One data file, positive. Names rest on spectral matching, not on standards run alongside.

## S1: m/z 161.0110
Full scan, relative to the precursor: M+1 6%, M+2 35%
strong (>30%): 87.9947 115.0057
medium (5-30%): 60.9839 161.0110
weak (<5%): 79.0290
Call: Likely formula C5H5ClN2O2 ([M+H]+, ion C5H6ClN2O2+). Estimated probability 0.99. RT = 1.0 min Collision energy 60.
Structure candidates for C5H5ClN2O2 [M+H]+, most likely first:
2-(4-chloropyrazol-1-yl)acetic acid, O=C(O)Cn1cc(Cl)cn1, p=0.12
2-(4-chloro-1H-imidazol-5-yl)acetic acid, O=C(O)Cc1[nH]cnc1Cl, p=0.07
not listed, p=0.81
Peaks:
60.9839: C2H2Cl+
87.9947: C3H3ClN+ (C2H3NO2 lost)
115.0057: C4H4ClN2+ (CH2O2 lost)
161.0110: C5H6ClN2O2+ (precursor)

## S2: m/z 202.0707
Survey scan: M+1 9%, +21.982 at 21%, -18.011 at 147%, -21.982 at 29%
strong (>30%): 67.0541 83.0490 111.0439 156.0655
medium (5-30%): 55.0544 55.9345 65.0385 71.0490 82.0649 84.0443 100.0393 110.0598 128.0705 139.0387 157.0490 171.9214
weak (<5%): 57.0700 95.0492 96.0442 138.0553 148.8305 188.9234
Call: Composition C8H12NO5+; not identified further. Estimated probability 0.99. RT = 1.0 min Collision energy 60.
Peaks:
55.0544: C4H7+
65.0385: C5H5+
67.0541: C5H7+
71.0490: C4H7O+
82.0649: C5H8N+
83.0490: C5H7O+
84.0443: C4H6NO+
100.0393: C4H6NO2+
110.0598: C6H8NO+ (C2H4O4 lost)
111.0439: C6H7O2+ (C2H5NO3 lost)
128.0705: C6H10NO2+ (C2H2O3 lost)
139.0387: C7H7O3+ (CH5NO2 lost)
156.0655: C7H10NO3+ (CH2O2 lost)
157.0490: C7H9O4+ (CH3NO lost)

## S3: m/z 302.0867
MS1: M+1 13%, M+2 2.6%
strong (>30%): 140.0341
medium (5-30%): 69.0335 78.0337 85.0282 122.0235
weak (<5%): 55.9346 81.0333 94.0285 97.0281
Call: Composition C12H16NO8+; not identified further. Estimated probability 1.00. RT = 1.0 min Collision energy 60.
Peaks:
69.0335: C4H5O+
78.0337: C5H4N+
85.0282: C4H5O2+
122.0235: C6H4NO2+
140.0341: C6H6NO3+

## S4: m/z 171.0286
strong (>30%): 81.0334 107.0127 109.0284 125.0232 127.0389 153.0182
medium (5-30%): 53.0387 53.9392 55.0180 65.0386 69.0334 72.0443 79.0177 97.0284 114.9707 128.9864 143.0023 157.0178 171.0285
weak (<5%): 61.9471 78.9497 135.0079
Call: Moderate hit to Gallic acid, O=C(O)c1cc(O)c(O)c(O)c1; C7H6O5 as [M+H]+. The formula is firmer than the structure. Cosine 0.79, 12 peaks. RT = 1.0 min Collision energy 60.
Peaks:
53.0387: C4H5+
55.0180: C3H3O+
69.0334: C4H5O+
79.0177: C5H3O+ (C2H4O4 lost)
81.0334: C5H5O+ (C2H2O4 lost)
97.0284: C5H5O2+ (C2H2O3 lost)
109.0284: C6H5O2+ (CH2O3 lost)
125.0232: C6H5O3+ (CH2O2 lost)
127.0389: C6H7O3+ (CO2 lost)
153.0182: C7H5O4+ (H2O lost)
171.0285: C7H7O5+ (precursor)

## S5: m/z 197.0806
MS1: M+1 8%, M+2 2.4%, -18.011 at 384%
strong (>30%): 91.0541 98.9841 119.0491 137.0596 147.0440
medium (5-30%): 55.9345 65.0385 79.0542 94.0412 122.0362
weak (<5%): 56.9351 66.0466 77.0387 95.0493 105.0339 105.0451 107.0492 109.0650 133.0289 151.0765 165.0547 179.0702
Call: Composition C10H13O4+; not identified further. Estimated probability 1.00. RT = 1.1 min Collision energy 60.
Structure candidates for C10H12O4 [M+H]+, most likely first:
4-[(E)-2-hydroxyethenyl]-2,6-dimethoxyphenol, COc1cc(C=CO)cc(OC)c1O, p=0.12
COC=Cc1cc(O)c(O)c(OC)c1 (in silico), p=0.03
not listed, p=0.85
Peaks:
65.0385: C5H5+
79.0542: C6H7+
91.0541: C7H7+
94.0412: C6H6O+•
119.0491: C8H7O+ (C2H6O3 lost)
122.0362: C7H6O2+•
137.0596: C8H9O2+ (C2H4O2 lost)
147.0440: C9H7O2+ (CH6O2 lost)

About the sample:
Mass spectrometer: Thermo Q Exactive Orbitrap
This injection: method: positive mode; run type: pooled QC; chromatography: Reversed phase; ACQUITY UPLC BEH C18 (100 x 2.1mm,1.7um); material: Plant
Dataset: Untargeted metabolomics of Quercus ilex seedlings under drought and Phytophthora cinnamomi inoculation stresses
